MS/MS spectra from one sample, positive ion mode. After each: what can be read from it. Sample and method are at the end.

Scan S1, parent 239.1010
major, > 33 %: 112.0385 [C5H6NO2+], 175.0854 [C10H11N2O+ loss of CH2O2 + H2O], 193.0957 [C10H13N2O2+ loss of CH2O2]. moderate, 8–33 %: 140.0333 [C6H6NO3+ loss of C5H9NO], 194.0993. minor, ≤ 8 %: 115.0740 [C6H11O2+], 122.0211, 125.0681, 139.0824, 150.0954, 150.1284, 158.0643, 162.1193, 165.0669, 178.1224, 187.9852, 196.1299, 231.9469.
Ion C11H15N2O4+, likely [M+H]+ of C11H14N2O4; structure open. Likely class: Carboxylic acids and derivatives. Confidence 0.97. Eluted at 7.5 min.
Structure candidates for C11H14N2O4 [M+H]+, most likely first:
- CC(C)C(NC(=O)c1cccc(=O)[nH]1)C(=O)O (0.12)
- CC(C)C(NC(=O)c1ncccc1O)C(=O)O (in silico) (0.07)
- something else (0.81)

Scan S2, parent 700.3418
major, > 33 %: 229.1537 [C11H21N2O3+]. moderate, 8–33 %: 212.1018 [C9H14N3O3+], 230.1569, 243.0966, 314.1363, 440.2493, 534.2200. minor, ≤ 8 %: 167.0794, 183.1473, 309.1448, 343.1955 [C21H25F2N2+], 344.1806, 441.2542, 480.2060, 498.2178, 535.2217, 627.2742 [C36H37F2N4O4+ loss of C2H7N3], 647.3020.
Level 4: C38H43F2N7O4 | [M+H]+. Eluted at 5.4 min.

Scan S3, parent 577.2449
major, > 33 %: 189.0850, 217.0811 [C8H13N2O5+], 227.0643, 244.0906. moderate, 8–33 %: 133.0595 [C4H9N2O3+], 171.0754 [C7H11N2O3+], 187.1060, 201.1229 [C9H17N2O3+], 218.0853, 229.1169 [C10H17N2O4+], 245.0949, 262.1015 [C9H16N3O6+], 316.1497 [C13H22N3O6+], 361.1713, 445.1939. minor, ≤ 8 %: 129.0611, 215.1014 [C9H15N2O4+], 270.1443 [C12H20N3O4+].
Ion C22H37N6O12+, likely [M+H]+ of C22H36N6O12; structure open. Likely class: Carboxylic acids and derivatives. Confidence 0.91. Eluted at 1.5 min.

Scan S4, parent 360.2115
major, > 33 %: 120.0784, 129.1018 [C6H13N2O+], 130.0479, 148.0595 [C5H10NO4+], 166.0864 [C9H12NO2+], 183.1486 [C10H19N2O+], 185.1636 [C10H21N2O+], 231.0943, 245.1288 [C14H17N2O2+], 247.1110. moderate, 8–33 %: 110.0706 [C5H8N3+], 112.0852, 136.0753 [C8H10NO+], 147.0724, 155.0804 [C7H11N2O2+], 211.1419, 244.1294 [C10H18N3O4+], 261.1419.
Ion C16H30N3O6+, likely [M+H]+ of C16H29N3O6; structure open. Confidence 0.94. Eluted at 2.7 min.
Structure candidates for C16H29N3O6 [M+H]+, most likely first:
- Val-Leu-Glu, CC(C)CC(NC(=O)C(N)C(C)C)C(=O)NC(CCC(=O)O)C(=O)O (0.06)
- Val-Ile-Glu, CCC(C)C(NC(=O)C(N)C(C)C)C(=O)NC(CCC(=O)O)C(=O)O (0.04)
- something else (0.90)

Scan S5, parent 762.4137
major, > 33 %: 136.0738 [C6H8N4+•], 181.0951 [C7H11N5O+•], 239.1491, 240.1335 [C11H18N3O3+], 257.1601 [C11H21N4O3+], 292.1278, 420.1870, 762.4147 [C35H56N9O10+ (precursor)]. moderate, 8–33 %: 101.0693, 129.1012 [C6H13N2O+], 215.1369, 241.1339, 257.1229, 258.1648, 293.1311, 343.2324, 368.1952, 548.2827.
Ion C35H56N9O10+, likely [M+H]+ of C35H55N9O10; structure open. Likely class: Polypeptides. Confidence 0.90. Eluted at 2.4 min.
Structure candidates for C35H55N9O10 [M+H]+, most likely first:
- CC(C)C(NC(=O)C1CCCN1C(=O)C(CCCCN)NC(=O)C(CCC(N)=O)NC(=O)C(CCC(N)=O)NC(=O)C(N)Cc1ccc(O)cc1)C(=O)O (in silico) (0.21)
- something else (0.79)

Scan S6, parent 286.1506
major, > 33 %: 116.0692, 158.0908 [C6H12N3O2+], 175.1177 [C6H15N4O2+], 181.0954, 227.1019 [C10H15N2O4+ loss of CH5N3], 286.1498 [C11H20N5O4+ (precursor)]. moderate, 8–33 %: 110.0694, 112.0847, 115.0847, 129.1002, 130.0965 [C5H12N3O+], 154.0607 [C6H8N3O2+], 209.0909 [C10H13N2O3+ loss of CH7N3O], 224.1031 [C10H14N3O3+ loss of CH6N2O], 226.1172 [C10H16N3O3+ loss of CH4N2O], 251.1144 [C11H15N4O3+ loss of H2O + NH3], 252.0973, 269.1222 [C11H17N4O4+ loss of NH3].
Ion C11H20N5O4+, likely [M+H]+ of C11H19N5O4; structure open. Likely class: Carboxylic acids and derivatives. Confidence 0.85. Eluted at 1.1 min.
Structure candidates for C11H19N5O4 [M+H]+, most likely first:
- NC(N)=NCCCC(NC(=O)C1CCC(=O)N1)C(=O)O (0.20)
- something else (0.80)

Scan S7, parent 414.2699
major, > 33 %: 116.0697 [C5H10NO2+], 129.1008, 183.1473, 200.1376 [C9H18N3O2+], 215.1367, 281.1957 [C14H25N4O2+], 299.2064 [C14H27N4O3+]. moderate, 8–33 %: 127.0848, 155.0803 [C7H11N2O2+], 155.1157, 171.0755 [C7H11N2O3+], 182.1270 [C9H16N3O+], 187.1060, 244.1635 [C11H22N3O3+], 264.1698 [C14H22N3O2+], 271.2102 [C13H27N4O2+], 282.1830, 414.2691 [C19H36N5O5+ (precursor)].
Ion C19H36N5O5+, likely [M+H]+ of C19H35N5O5; structure open. Confidence 0.98. Eluted at 1.6 min.

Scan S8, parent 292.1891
major, > 33 %: 120.0783. moderate, 8–33 %: 158.0565, 166.0861 [C9H12NO2+], 201.1040. minor, ≤ 8 %: 103.0532 [C8H7+], 109.1010, 121.0828, 122.0708, 125.1026, 130.0635, 131.0485 [C9H7O+], 132.0447, 137.0679, 149.0593 [C9H9O2+], 159.0618, 167.0871, 247.1073, 249.1537.
Ion C17H26NO3+, likely [M+H]+ of C17H25NO3; structure open. Likely class: Carboxylic acids and derivatives. Confidence 0.95. Eluted at 8.5 min.
Structure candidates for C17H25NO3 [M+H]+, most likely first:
- Phe-C8:0, CCCCCCCC(=O)NC(Cc1ccccc1)C(=O)O (0.15)
- something else (0.85)

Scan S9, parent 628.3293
major, > 33 %: 284.1229, 415.2179 [C18H31N4O7+]. moderate, 8–33 %: 155.0800, 186.1224 [C8H16N3O2+], 187.0704 [C7H11N2O4+], 243.1330, 256.1288, 285.1265, 302.1339, 416.2212. minor, ≤ 8 %: 127.0855 [C6H11N2O+], 171.0751 [C7H11N2O3+], 197.1276 [C10H17N2O2+], 214.1177 [C9H16N3O3+], 261.1428 [C11H21N2O5+], 318.1648, 397.2070, 456.2448 [C20H34N5O7+].
Ion C27H46N7O10+, likely [M+H]+ of C27H45N7O10; structure open. Confidence 0.97. Eluted at 4.1 min.
Structure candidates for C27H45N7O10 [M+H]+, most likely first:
- CCC(C)C(NC(=O)C(CCC(=O)O)NC(=O)CNC(=O)C1CCCN1C(=O)C(NC(=O)C(N)CC(N)=O)C(C)C)C(=O)O (in silico) (0.08)
- CC(C)CC(NC(=O)C(CCC(=O)O)NC(=O)CNC(=O)C1CCCN1C(=O)C(NC(=O)C(N)CC(N)=O)C(C)C)C(=O)O (in silico) (0.03)
- something else (0.89)

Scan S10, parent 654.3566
major, > 33 %: 227.1127, 654.3562 [C28H48N9O9+ (precursor)]. moderate, 8–33 %: 110.0696, 209.1021, 397.2169, 400.2545, 428.2487, 537.3144 [C24H41N8O6+], 565.3087 [C25H41N8O7+ loss of C3H7NO2]. minor, ≤ 8 %: 129.1007, 228.1154, 240.1329 [C11H18N3O3+], 308.1707, 315.1648, 526.2610, 566.3115, 583.3179 [C25H43N8O8+ loss of C3H5NO], 636.3468 [C28H46N9O8+ loss of H2O].
Ion C28H48N9O9+, likely [M+H]+ of C28H47N9O9; structure open. Likely class: Polypeptides. Confidence 0.99. Eluted at 1.6 min.

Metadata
Species: Staphylococcus aureus
Instrument: maXis
Preparation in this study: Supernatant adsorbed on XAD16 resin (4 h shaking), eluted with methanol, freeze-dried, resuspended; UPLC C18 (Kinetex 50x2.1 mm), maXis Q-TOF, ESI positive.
Study design: Cutibacterium acnes and Staphylococcus aureus were grown alone and together in BHI liquid medium under anaerobic conditions for 3-5 days. Culture supernatants were extracted with XAD16 resin to compare the metabolites of monocultures and cocultures. Medium blanks, solvent blanks and a standard mix were also run.
Sample metadata: method: C18 reversed phase, ESI positive, maXis Q-TOF; material: culture supernatant XAD16 extract; strain: JE2; medium: BHI liquid medium; treatment: monoculture; setting: anaerobic culture
Data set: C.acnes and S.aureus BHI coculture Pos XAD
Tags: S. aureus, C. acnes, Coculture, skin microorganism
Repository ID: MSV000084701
